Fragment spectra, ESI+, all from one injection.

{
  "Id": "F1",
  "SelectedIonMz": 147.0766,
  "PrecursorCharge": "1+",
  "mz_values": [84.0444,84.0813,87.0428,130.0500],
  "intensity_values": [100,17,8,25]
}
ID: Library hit: Glutamine; C5H10N2O3; [M+H]+; O=C(O)C(N)CCC(=N)O. Retention time: 0.4 min.
Fragment ions: 84.0444 = C4H6NO+ loss of CH5NO2; 130.0500 = C5H8NO3+ loss of NH3

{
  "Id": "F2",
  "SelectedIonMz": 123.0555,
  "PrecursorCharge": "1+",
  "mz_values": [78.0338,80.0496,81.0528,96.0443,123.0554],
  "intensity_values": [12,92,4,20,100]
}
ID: Ion formula C6H7N2O+; adduct and structure open. Class: Pyridines and derivatives. Retention time: 0.4 min.
Fragment ions: 78.0338 = C5H4N+ loss of CH3NO; 80.0496 = C5H6N+ loss of HNCO; 96.0443 = C5H6NO+ loss of HCN; 123.0554 = C6H7N2O+ (precursor)

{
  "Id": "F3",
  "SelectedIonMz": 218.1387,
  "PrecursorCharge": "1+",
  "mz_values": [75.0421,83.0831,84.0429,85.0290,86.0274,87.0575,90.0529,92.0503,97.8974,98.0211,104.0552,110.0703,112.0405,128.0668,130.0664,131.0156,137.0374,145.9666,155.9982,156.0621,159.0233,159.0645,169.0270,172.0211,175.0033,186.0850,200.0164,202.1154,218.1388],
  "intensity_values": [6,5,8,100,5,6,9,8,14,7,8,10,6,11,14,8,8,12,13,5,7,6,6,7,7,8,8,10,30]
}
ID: Ion formula C10H20NO4+; adduct and structure open. Retention time: 0.5 min.
Fragment ions: 84.0429 = C4H6NO+ loss of C6H14O3; 85.0290 = C4H5O2+ loss of C6H15NO2; 92.0503 = C6H6N+ loss of C4H14O4; 112.0405 = C5H6NO2+ loss of C5H14O2; 130.0664 = C9H8N+ loss of CH12O4; 159.0645 = C7H11O4+ loss of C3H9N; 218.1388 = C10H20NO4+ (precursor)

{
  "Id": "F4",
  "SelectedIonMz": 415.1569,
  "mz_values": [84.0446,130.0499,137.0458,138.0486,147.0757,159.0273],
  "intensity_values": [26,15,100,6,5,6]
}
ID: Not annotated. Retention time: 0.6 min.

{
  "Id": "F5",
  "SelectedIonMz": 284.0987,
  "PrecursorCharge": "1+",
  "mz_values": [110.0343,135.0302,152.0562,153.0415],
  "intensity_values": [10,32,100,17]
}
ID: Ion C10H14N5O5+, likely [M+H]+ of C10H13N5O5; structure open. Class: Purine nucleosides. Retention time: 0.6 min.
Candidates for C10H13N5O5 [M+H]+, with the chance of each: Guanosine, Nc1nc2c(ncn2C2OC(CO)C(O)C2O)c(=O)[nH]1, p=0.43; other, p=0.57
Fragment ions: 110.0343 = C4H4N3O+ loss of C6H10N2O4; 152.0562 = C5H6N5O+ loss of C5H8O4; 153.0415 = C5H5N4O2+ loss of C5H9NO3

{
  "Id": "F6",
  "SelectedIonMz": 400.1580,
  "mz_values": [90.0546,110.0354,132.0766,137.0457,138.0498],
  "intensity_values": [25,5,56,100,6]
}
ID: No annotation. Retention time: 0.6 min.

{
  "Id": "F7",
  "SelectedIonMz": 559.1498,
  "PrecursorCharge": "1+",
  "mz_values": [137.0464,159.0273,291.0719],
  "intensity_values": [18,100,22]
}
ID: Ion formula C20H24N8NaO10+; adduct and structure open. Retention time: 0.7 min.
Candidates for C10H12N4O5 [2M+Na]+, with the chance of each: Inosine, O=c1nc[nH]c2c1ncn2C1OC(CO)C(O)C1O, p=0.30; other, p=0.70
Fragment ions: 137.0464 = C5H5N4O+

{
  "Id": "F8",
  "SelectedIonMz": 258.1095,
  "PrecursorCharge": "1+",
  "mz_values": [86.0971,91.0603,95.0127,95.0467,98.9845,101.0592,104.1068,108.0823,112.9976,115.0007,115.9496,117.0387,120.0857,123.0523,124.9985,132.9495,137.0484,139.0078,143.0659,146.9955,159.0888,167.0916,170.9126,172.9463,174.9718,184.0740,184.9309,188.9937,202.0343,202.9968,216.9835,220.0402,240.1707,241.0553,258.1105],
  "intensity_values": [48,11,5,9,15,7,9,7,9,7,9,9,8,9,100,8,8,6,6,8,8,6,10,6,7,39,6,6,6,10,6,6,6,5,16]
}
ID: Ion formula C8H21NO6P+; adduct and structure open. Retention time: 0.7 min.
Fragment ions: 86.0971 = C5H12N+ loss of C3H9O6P; 95.0127 = C5H3O2+ loss of C3H18NO4P; 98.9845 = H4O4P+ loss of C8H17NO2; 101.0592 = C5H9O2+ loss of C3H12NO4P; 104.1068 = C5H14NO+ loss of C3H7O5P; 108.0823 = C7H10N+ loss of CH11O6P; 124.9985 = C2H6O4P+ loss of C6H15NO2; 184.0740 = C5H15NO4P+ loss of C3H6O2; 258.1105 = C8H21NO6P+ (precursor)

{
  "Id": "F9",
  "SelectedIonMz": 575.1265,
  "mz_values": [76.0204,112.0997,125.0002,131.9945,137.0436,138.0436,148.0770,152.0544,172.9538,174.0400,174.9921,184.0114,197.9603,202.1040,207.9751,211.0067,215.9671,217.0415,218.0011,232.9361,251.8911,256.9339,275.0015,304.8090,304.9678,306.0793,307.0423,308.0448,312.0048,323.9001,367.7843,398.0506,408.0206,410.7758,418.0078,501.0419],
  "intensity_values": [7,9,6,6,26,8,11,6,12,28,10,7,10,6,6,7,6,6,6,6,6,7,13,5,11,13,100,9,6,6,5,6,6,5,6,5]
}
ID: Unassigned. Retention time: 0.8 min.

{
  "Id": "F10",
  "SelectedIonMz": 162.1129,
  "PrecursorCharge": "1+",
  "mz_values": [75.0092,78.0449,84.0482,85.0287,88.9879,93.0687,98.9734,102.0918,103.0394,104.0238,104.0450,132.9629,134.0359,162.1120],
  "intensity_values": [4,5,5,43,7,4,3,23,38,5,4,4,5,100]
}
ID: Ion formula C7H16NO3+; adduct and structure open. Class: Organonitrogen compounds. Retention time: 0.8 min.
Fragment ions: 75.0092 = C2H3O3+ loss of C5H13N; 85.0287 = C4H5O2+ loss of C3H11NO; 102.0918 = C5H12NO+ loss of C2H4O2; 103.0394 = C4H7O3+ loss of C3H9N; 162.1120 = C7H16NO3+ (precursor)

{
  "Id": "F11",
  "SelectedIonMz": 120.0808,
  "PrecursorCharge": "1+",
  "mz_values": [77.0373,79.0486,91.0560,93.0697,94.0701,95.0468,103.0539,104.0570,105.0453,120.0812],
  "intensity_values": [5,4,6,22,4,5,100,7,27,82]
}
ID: Ion formula C8H10N+; adduct and structure open. Retention time: 0.9 min.
Fragment ions: 77.0373 = C6H5+ loss of C2H5N; 93.0697 = C7H9+ loss of HCN; 103.0539 = C8H7+ loss of NH3; 120.0812 = C8H10N+ (precursor)

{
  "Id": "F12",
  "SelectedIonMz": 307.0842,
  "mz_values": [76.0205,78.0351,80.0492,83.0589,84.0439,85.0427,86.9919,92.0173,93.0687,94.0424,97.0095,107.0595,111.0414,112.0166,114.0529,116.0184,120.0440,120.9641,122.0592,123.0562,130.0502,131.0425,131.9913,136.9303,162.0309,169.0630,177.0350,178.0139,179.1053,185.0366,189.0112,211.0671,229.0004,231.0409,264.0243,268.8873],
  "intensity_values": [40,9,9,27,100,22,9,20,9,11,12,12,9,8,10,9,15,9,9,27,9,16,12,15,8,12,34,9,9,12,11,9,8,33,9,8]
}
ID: Unassigned. Retention time: 0.9 min.

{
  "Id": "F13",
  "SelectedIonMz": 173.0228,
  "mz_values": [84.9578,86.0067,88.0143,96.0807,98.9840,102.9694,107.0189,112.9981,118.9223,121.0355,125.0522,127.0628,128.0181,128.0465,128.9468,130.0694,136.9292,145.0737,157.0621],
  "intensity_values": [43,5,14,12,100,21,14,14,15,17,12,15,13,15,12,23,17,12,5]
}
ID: Unknown. Retention time: 0.9 min.

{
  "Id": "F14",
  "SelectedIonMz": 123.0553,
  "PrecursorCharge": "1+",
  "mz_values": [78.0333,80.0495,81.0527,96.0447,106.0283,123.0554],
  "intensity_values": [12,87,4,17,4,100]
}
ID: Ion formula C6H7N2O+; adduct and structure open. Class: Pyridines and derivatives. Retention time: 1.0 min.
Fragment ions: 78.0333 = C5H4N+ loss of CH3NO; 80.0495 = C5H6N+ loss of HNCO; 96.0447 = C5H6NO+ loss of HCN; 106.0283 = C6H4NO+ loss of NH3; 123.0554 = C6H7N2O+ (precursor)

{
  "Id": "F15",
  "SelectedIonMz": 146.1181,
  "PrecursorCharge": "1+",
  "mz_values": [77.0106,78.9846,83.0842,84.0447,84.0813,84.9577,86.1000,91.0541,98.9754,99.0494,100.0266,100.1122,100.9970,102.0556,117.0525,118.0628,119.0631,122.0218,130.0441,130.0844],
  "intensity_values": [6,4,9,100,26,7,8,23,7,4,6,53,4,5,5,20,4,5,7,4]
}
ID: Ion formula C7H16NO2+; adduct and structure open. Class: Carboxylic acids and derivatives. Retention time: 1.1 min.
Fragment ions: 83.0842 = C6H11+ loss of CH5NO2; 84.0447 = C4H6NO+ loss of C3H10O; 84.0813 = C5H10N+ loss of C2H6O2; 100.1122 = C6H14N+ loss of CH2O2; 102.0556 = C4H8NO2+ loss of C3H8

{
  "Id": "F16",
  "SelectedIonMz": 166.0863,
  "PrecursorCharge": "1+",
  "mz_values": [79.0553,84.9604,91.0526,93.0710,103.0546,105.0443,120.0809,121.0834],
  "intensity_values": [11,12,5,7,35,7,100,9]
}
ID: [M+H]+ of C9H11NO2. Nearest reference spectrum Phenylalanine, NC(Cc1ccccc1)C(=O)O; the fit is partial, so an isomer is as likely. Retention time: 1.2 min.
Fragment ions: 79.0553 = C6H7+ loss of C3H5NO2; 91.0526 = C7H7+ loss of C2H5NO2; 93.0710 = C7H9+ loss of C2H3NO2; 103.0546 = C8H7+ loss of CH5NO2; 120.0809 = C8H10N+ loss of CH2O2

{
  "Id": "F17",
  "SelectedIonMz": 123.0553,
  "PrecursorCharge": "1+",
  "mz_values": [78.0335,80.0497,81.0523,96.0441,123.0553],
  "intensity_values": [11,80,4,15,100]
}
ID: C6H6N2O, seen as [M+H]+; assigned to Nicotinamide, NC(=O)c1cccnc1. Class: Pyridines and derivatives. Retention time: 1.5 min.
Candidates for C6H6N2O [M+H]+, with the chance of each: Nicotinamide, NC(=O)c1cccnc1, p=0.91; other, p=0.09
Fragment ions: 78.0335 = C5H4N+ loss of CH3NO; 80.0497 = C5H6N+ loss of HNCO; 96.0441 = C5H6NO+ loss of HCN; 123.0553 = C6H7N2O+ (precursor)

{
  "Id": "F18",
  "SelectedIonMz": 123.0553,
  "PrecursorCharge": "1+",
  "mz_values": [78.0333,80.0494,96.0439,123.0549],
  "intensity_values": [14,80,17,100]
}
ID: C6H6N2O, seen as [M+H]+; assigned to Nicotinamide, NC(=O)c1cccnc1. Class: Pyridines and derivatives. Retention time: 2.1 min.
Candidates for C6H6N2O [M+H]+, with the chance of each: Nicotinamide, NC(=O)c1cccnc1, p=0.91; other, p=0.09
Fragment ions: 78.0333 = C5H4N+ loss of CH3NO; 80.0494 = C5H6N+ loss of HNCO; 96.0439 = C5H6NO+ loss of HCN; 123.0549 = C6H7N2O+ (precursor)

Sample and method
Organism or sample type: Mus musculus
Instrument: maXis
Study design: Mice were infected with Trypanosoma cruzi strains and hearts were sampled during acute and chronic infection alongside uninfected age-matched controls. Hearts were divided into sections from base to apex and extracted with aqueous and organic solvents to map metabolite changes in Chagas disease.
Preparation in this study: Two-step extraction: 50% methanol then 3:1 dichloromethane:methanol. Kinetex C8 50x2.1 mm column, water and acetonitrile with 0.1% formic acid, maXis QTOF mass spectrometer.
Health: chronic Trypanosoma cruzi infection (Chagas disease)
Material: heart tissue
Data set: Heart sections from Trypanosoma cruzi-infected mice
